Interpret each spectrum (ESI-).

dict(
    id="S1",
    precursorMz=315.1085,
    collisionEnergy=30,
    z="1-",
    data=[(59.0138, 100.0, "C2H3O2-"), (87.0089, 32.0, "C3H3O3-"), (264.1792, 11.7)]
)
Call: The ion is C14H19O8-. RT 6.3 min.

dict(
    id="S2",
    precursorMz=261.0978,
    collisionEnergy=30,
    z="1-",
    data=[(59.0139, 100.0, "C2H3O2-"), (71.0138, 22.2, "C3H3O2-"), (73.0298, 22.8, "C3H5O2-"), (87.0092, 24.9, "C3H3O3-"), (97.0657, 21.4, "C6H9O-"), (201.0759, 24.2, "C9H13O5- loss of C2H4O2"), (244.0921, 22.3)]
)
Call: The ion is C11H17O7-. RT 6.3 min.

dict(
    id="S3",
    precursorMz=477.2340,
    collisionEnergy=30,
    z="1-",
    data=[(55.8925, 21.4), (57.0347, 33.2, "C3H5O-"), (59.0138, 100.0, "C2H3O2-"), (97.0662, 27.6, "C6H9O-"), (99.0448, 19.9, "C5H7O2-"), (107.1427, 17.1), (113.0610, 22.4, "C6H9O2-"), (155.8417, 19.3)]
)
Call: Ion formula probably C22H37O11-. RT 6.6 min.

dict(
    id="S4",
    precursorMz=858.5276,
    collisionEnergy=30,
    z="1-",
    data=[(168.0434, 8.6, "C4H11NO4P-"), (224.0703, 4.6, "C7H15NO5P-"), (257.2270, 19.4, "C19H29-"), (275.2016, 85.8, "C18H27O2-"), (276.2050, 6.5), (301.2173, 100.0, "C20H29O2-"), (302.2216, 7.5), (500.2757, 8.0), (784.4928, 21.4, "C45H71NO8P- loss of C3H6O2"), (785.4937, 5.2)]
)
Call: Head-group and chain ions give phosphatidylcholine: PC 18:4_20:5, C46H74NO8P, [M+CH3COO]-. RT 6.1 min.

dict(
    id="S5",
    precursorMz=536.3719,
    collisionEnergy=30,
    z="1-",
    data=[(61.9884, 7.2), (120.0147, 2.6), (196.0387, 10.4, "C5H11NO5P-"), (200.8385, 2.6), (339.3271, 100.0, "C22H43O2-"), (340.3303, 9.1), (536.3727, 20.8, "precursor")]
)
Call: Lipid: LPE 22:0 (C27H56NO7P, [M-H]-). Branching and the place of the chain on the backbone are not determined. RT 6.5 min.

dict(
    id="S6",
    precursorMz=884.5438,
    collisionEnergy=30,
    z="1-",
    data=[(168.0431, 5.5, "C4H11NO4P-"), (203.1805, 3.4), (224.0695, 3.9), (257.2276, 18.8, "C19H29-"), (301.2175, 100.0, "C20H29O2-"), (302.2208, 7.8), (526.2942, 7.5, "C27H45NO7P-"), (810.5084, 13.9, "C47H73NO8P- loss of C3H6O2"), (811.5120, 2.9)]
)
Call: PC 20:5_20:5, C48H76NO8P, [M+CH3COO]-; phosphatidylcholine by its class-specific fragments. Chain lengths come from the fragments; sn-positions and double-bond positions are open. RT 6.6 min.

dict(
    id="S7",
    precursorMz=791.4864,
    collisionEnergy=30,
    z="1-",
    data=[(87.9443, 5.8), (152.9963, 18.5, "C3H6O5P-"), (171.0063, 6.6, "C3H8O6P-"), (257.2280, 18.1, "C19H29-"), (279.2329, 94.7, "C18H31O2-"), (301.2174, 100.0, "C20H29O2-"), (302.2203, 6.7), (507.2741, 11.3, "C24H44O9P-"), (545.8989, 5.1), (791.4908, 44.3, "precursor")]
)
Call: Lipid: PG 18:2_20:5 (C44H73O10P, [M-H]-). RT 6.7 min.

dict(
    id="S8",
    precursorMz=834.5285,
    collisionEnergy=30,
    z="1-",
    data=[(168.0434, 11.9, "C4H11NO4P-"), (224.0691, 10.6, "C7H15NO5P-"), (251.2018, 87.6, "C16H27O2-"), (257.2280, 22.2, "C19H29-"), (275.2018, 100.0, "C18H27O2-"), (277.2175, 92.6, "C18H29O2-"), (278.2210, 7.9), (301.2180, 64.6, "C20H29O2-"), (476.2810, 7.5), (760.4894, 38.0)]
)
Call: [M+CH3COO]- of PC 36:7, C44H74NO8P (rule-based lipid annotation). Only the total of carbons and double bonds is known. RT 6.5 min.

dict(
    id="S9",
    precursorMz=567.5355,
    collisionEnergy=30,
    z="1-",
    data=[(61.9885, 2.7), (283.2643, 100.0, "C18H35O2-"), (284.2667, 5.1)]
)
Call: The ion is C36H71O4-. RT 6.2 min.

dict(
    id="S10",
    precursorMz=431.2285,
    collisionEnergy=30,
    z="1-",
    data=[(59.0138, 100.0, "C2H3O2-"), (73.0298, 18.3, "C3H5O2-"), (87.0087, 30.9, "C3H3O3-"), (143.0715, 25.6, "C7H11O3-")]
)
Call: The ion is C21H35O9-. RT 6.5 min.

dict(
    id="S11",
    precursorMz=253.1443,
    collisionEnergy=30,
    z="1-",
    data=[(59.0139, 18.6, "C2H3O2-"), (171.1040, 25.6), (209.1555, 100.0, "C13H21O2- loss of CO2")]
)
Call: The ion is C14H21O4-. RT 6.1 min.
Possible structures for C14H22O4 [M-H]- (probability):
  C=C1C(=O)OC(CCCCCCCC)C1C(=O)O 0.08
  none of these 0.92

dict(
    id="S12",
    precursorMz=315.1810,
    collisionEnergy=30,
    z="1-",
    data=[(59.0138, 100.0, "C2H3O2-"), (87.0091, 26.3, "C3H3O3-"), (87.0458, 11.4, "C4H7O2-"), (168.8662, 14.5), (174.8253, 11.0), (201.2562, 13.3), (255.1972, 11.0), (255.2341, 13.6), (315.1844, 27.8, "precursor")]
)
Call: The ion is C16H27O6-. RT 6.1 min.

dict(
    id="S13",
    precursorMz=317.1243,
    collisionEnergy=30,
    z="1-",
    data=[(57.0346, 21.1, "C3H5O-"), (59.0138, 100.0, "C2H3O2-"), (75.0863, 12.0), (87.0088, 29.9, "C3H3O3-"), (97.0660, 13.8, "C6H9O-"), (99.0454, 40.8, "C5H7O2-"), (143.0710, 14.0, "C7H11O3-"), (146.8282, 12.1), (241.7513, 11.8), (317.1198, 13.6)]
)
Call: The ion is C14H21O8-. RT 6.4 min.

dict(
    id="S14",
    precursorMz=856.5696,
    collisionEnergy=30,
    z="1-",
    data=[(102.8762, 9.2), (208.2368, 8.6), (279.2343, 16.7), (281.2485, 51.0, "C18H33O2-"), (293.2124, 100.0, "C18H29O3-"), (295.2285, 24.0, "C18H31O3-"), (307.2265, 17.7), (386.8091, 8.3), (480.7806, 8.6), (782.5383, 49.5)]
)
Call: [M+CH3COO]- of PC 36:4;O, C44H80NO9P. RT 6.2 min.

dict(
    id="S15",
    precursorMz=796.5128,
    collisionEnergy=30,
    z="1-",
    data=[(239.2012, 28.4, "C15H27O2-"), (275.2025, 100.0, "C18H27O2-"), (281.2479, 34.4, "C18H33O2-"), (301.2162, 31.6), (558.9730, 25.4), (598.9233, 24.2)]
)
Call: Ion formula probably C43H75NO10P-. RT 6.5 min.

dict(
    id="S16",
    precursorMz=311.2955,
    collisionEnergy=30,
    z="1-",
    data=[(59.0139, 13.7, "C2H3O2-"), (99.8574, 11.4), (223.2076, 19.0, "C15H27O- loss of C5H12O"), (311.2964, 100.0, "precursor")]
)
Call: The ion is C20H39O2-. RT 6.6 min.
Possible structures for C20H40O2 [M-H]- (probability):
  Octadecyl acetate, CCCCCCCCCCCCCCCCCCOC(C)=O 0.24
  none of these 0.76

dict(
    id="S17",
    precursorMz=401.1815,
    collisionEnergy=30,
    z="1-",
    data=[(57.0352, 25.1, "C3H5O-"), (59.0138, 100.0, "C2H3O2-"), (87.0094, 25.7, "C3H3O3-"), (113.0611, 21.9, "C6H9O2-"), (138.8894, 16.5)]
)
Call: The ion is C19H29O9-. RT 6.6 min.

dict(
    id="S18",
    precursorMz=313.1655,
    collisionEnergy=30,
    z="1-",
    data=[(53.9957, 17.1), (59.0139, 100.0, "C2H3O2-"), (87.0093, 17.2, "C3H3O3-"), (91.0217, 18.7), (191.7827, 16.8), (313.1666, 42.5, "precursor")]
)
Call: The ion is C16H25O6-. RT 6.2 min.

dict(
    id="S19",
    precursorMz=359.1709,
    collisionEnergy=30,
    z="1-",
    data=[(59.0139, 100.0, "C2H3O2-"), (87.0090, 18.8, "C3H3O3-"), (129.0564, 14.6, "C6H9O3-"), (148.9197, 10.1), (359.1699, 12.8, "precursor")]
)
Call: The ion is C17H27O8-. RT 6.5 min.

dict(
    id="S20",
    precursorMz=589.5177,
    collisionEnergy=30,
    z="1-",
    data=[(100.9339, 3.0), (283.2241, 4.5), (283.2643, 100.0, "C18H35O2-"), (284.2682, 5.8), (464.0369, 2.2), (589.5184, 44.8, "precursor")]
)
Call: The ion is C36H70NaO4-. This ion alone may not settle the call. RT 6.2 min.

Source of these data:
Organism or sample type: Caenorhabditis elegans
Acquired on: Thermo Orbitrap ID-X Tribrid
Method: negative mode lipidomics, C18
Genotype: osm-8(dr170) mutant
Time: day 1 adult
Material: whole worms (day 1 adults)
Medium: NGM plates with OP50, 51 mM NaCl
This injection: sample source: C.Elegans tissue
Study: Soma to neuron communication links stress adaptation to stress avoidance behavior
